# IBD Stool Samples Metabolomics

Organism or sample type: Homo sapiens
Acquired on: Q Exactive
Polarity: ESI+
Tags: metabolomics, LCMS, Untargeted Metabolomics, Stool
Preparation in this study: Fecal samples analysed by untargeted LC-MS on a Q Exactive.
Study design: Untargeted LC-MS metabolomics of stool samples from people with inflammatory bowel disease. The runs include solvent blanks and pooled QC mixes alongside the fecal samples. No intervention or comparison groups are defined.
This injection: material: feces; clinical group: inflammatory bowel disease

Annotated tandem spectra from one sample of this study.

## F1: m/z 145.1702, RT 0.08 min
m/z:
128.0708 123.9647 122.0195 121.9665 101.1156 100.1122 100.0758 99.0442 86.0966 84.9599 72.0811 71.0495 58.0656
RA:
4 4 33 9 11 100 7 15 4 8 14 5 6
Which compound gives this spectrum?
Likely formula C8H20N2 ([M+H]+, ion C8H21N2+). Class: Organonitrogen compounds. Estimated probability 0.95.
Peaks:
  58.0656: C3H8N+
  72.0811: C4H10N+
  86.0966: C5H12N+
  100.1122: C6H14N+

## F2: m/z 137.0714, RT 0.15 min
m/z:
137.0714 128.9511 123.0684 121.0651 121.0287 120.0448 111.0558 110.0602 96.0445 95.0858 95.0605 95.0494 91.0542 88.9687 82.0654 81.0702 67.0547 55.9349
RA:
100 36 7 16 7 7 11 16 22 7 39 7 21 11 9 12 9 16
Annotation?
The ion is C7H9N2O+. Estimated probability 0.91.
Peaks:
  67.0547: C5H7+
  81.0702: C6H9+
  82.0654: C5H8N+
  95.0494: C6H7O+
  95.0605: C5H7N2+
  96.0445: C5H6NO+
  110.0602: C6H8NO+
  111.0558: C5H7N2O+
  120.0448: C7H6NO+
  137.0714: precursor

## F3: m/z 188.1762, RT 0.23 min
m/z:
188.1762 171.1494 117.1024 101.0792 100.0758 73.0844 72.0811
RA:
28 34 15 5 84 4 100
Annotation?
N1-Acetylspermidine, C9H21N3O, [M+H]+, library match (level 2). SMILES CC(=O)NCCCNCCCCN. Class: Organic acids and derivatives > Carboximidic acids and derivatives.
Peaks:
  72.0811: C4H10N+ from *CCCCN
  100.0758: C5H10NO+ from *CCCNC(C)=O
  117.1024: C5H13N2O+ from *NCCCNC(C)=O
  171.1494: C9H19N2O+
  188.1762: precursor

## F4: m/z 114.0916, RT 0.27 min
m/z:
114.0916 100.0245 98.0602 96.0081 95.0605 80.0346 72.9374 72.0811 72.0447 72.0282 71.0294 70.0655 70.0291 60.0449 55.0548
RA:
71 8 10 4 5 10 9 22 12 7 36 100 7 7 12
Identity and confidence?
The ion is C6H12NO+. May be an in-source fragment. Estimated probability 0.99.
Peaks:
  55.0548: C4H7+
  60.0449: C2H6NO+
  70.0291: C3H4NO+
  70.0655: C4H8N+
  72.0447: C3H6NO+
  72.0811: C4H10N+
  98.0602: C5H8NO+
  114.0916: precursor

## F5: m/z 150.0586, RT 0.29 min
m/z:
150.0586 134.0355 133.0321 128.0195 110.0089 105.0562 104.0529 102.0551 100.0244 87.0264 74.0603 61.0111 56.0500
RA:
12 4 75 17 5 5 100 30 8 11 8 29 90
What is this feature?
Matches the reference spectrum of Methionine. Formula C5H11NO2S, ion [M+H]+, structure CSCCC(N)C(=O)O. Belongs to Organic acids and derivatives > Carboxylic acids and derivatives.
Peaks:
  56.0500: C3H6N+
  61.0111: C2H5S+
  74.0603: C3H8NO+
  87.0264: C4H7S+
  102.0551: C4H8NO2+
  104.0529: C4H10NS+
  133.0321: C5H9O2S+
  150.0586: precursor

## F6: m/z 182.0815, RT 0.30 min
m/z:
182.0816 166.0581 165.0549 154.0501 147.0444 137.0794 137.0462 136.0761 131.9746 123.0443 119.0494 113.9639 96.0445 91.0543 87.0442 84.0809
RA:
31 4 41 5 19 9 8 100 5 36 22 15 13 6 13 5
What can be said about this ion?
[M+H]+ of C9H11NO3. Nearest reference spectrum Tyrosine, NC(Cc1ccc(O)cc1)C(=O)O; the fit is partial, so an isomer is as likely. Belongs to Organic acids and derivatives > Carboxylic acids and derivatives.
Peaks:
  91.0543: C7H7+
  119.0494: C8H7O+
  123.0443: C7H7O2+
  136.0761: C8H10NO+
  147.0444: C9H7O2+
  165.0549: C9H9O3+
  182.0816: precursor

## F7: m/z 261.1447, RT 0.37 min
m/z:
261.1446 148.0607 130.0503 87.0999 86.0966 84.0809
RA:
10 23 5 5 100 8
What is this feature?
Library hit: Leu-Glu; C11H20N2O5; [M+H]+; CC(C)CC(N)C(=O)NC(CCC(=O)O)C(=O)O. Stereochemistry is not determined. Compound class: Carboxylic acids and derivatives.
Peaks:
  84.0809: C5H10N+
  86.0966: C5H12N+
  130.0503: C5H8NO3+
  148.0607: C5H10NO4+
  261.1446: precursor

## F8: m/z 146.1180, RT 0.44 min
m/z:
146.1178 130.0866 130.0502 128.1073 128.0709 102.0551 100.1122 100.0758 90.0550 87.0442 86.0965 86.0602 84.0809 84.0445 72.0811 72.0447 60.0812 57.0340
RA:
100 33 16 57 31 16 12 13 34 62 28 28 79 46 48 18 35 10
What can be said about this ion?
The ion is C7H16NO2+. Estimated probability 1.00.
Peaks:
  57.0340: C3H5O+
  60.0812: C3H10N+
  72.0447: C3H6NO+
  72.0811: C4H10N+
  84.0445: C4H6NO+
  84.0809: C5H10N+
  86.0602: C4H8NO+
  86.0965: C5H12N+
  87.0442: C4H7O2+
  90.0550: C3H8NO2+
  100.0758: C5H10NO+
  100.1122: C6H14N+
  102.0551: C4H8NO2+
  128.1073: C7H14NO+
  130.0866: C6H12NO2+
  146.1178: precursor

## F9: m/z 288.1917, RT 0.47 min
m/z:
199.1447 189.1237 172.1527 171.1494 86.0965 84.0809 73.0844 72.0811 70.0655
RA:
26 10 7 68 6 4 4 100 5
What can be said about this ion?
Likely formula C13H25N3O4 ([M+H]+, ion C13H26N3O4+). Estimated probability 0.97.
Structure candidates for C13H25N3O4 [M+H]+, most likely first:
  Val-Val-Ala, CC(NC(=O)C(NC(=O)C(N)C(C)C)C(C)C)C(=O)O: 0.27
  Val-Ala-Val, CC(NC(=O)C(N)C(C)C)C(=O)NC(C(=O)O)C(C)C: 0.07
  something else: 0.66
Peaks:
  70.0655: C4H8N+
  72.0811: C4H10N+
  84.0809: C5H10N+
  86.0965: C5H12N+
  171.1494: C9H19N2O+
  189.1237: C8H17N2O3+
  199.1447: C10H19N2O2+

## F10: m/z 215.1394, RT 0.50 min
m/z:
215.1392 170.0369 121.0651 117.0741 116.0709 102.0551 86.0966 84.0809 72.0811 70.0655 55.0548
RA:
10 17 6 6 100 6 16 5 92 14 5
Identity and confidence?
[M+H]+ of Valylproline (C10H18N2O3); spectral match. C1CC(C(=O)O)N(C(=O)C(N)C(C)C)C1. Compound class: Organic acids and derivatives / Carboxylic acids and derivatives.
Peaks:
  55.0548: C4H7+
  70.0655: C4H8N+ pyrrolinium (proline/pyrrolidine immonium)
  72.0811: C4H10N+ valine immonium
  84.0809: C5H10N+
  86.0966: C5H12N+
  116.0709: C5H10NO2+ from *N1CCCC1C(=O)O
  215.1392: precursor

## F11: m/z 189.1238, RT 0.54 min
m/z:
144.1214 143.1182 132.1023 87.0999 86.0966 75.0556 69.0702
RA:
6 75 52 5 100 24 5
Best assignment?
Likely formula C8H16N2O3 ([M+H]+, ion C8H17N2O3+). Class: Carboxylic acids and derivatives. Estimated probability 0.96.
Structure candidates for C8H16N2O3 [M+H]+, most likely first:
  Gly-Ile, CCC(C)C(NC(=O)CN)C(=O)O: 0.15
  Gly-Leu, CC(C)CC(NC(=O)CN)C(=O)O: 0.12
  something else: 0.73
Peaks:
  69.0702: C5H9+
  75.0556: C2H7N2O+
  86.0966: C5H12N+
  132.1023: C6H14NO2+
  143.1182: C7H15N2O+

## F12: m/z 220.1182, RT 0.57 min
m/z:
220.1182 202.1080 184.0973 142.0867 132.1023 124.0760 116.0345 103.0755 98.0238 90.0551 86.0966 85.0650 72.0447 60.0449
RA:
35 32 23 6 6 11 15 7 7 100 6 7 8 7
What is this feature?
[M+H]+, C9H17NO5, OC(C(=O)NCCC(=O)O)C(C)(C)CO, pantothenic acid [level 2]. Compound class: Organooxygen compounds.
Peaks:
  72.0447: C3H6NO+
  85.0650: C5H9O+
  86.0966: C5H12N+
  90.0551: C3H8NO2+
  98.0238: C4H4NO2+
  103.0755: C5H11O2+ from *C(O)C(C)(C)CO
  116.0345: C4H6NO3+ from *C(=O)NCCC(=O)O
  124.0760: C7H10NO+
  142.0867: C7H12NO2+
  184.0973: C9H14NO3+
  202.1080: C9H16NO4+
  220.1182: precursor
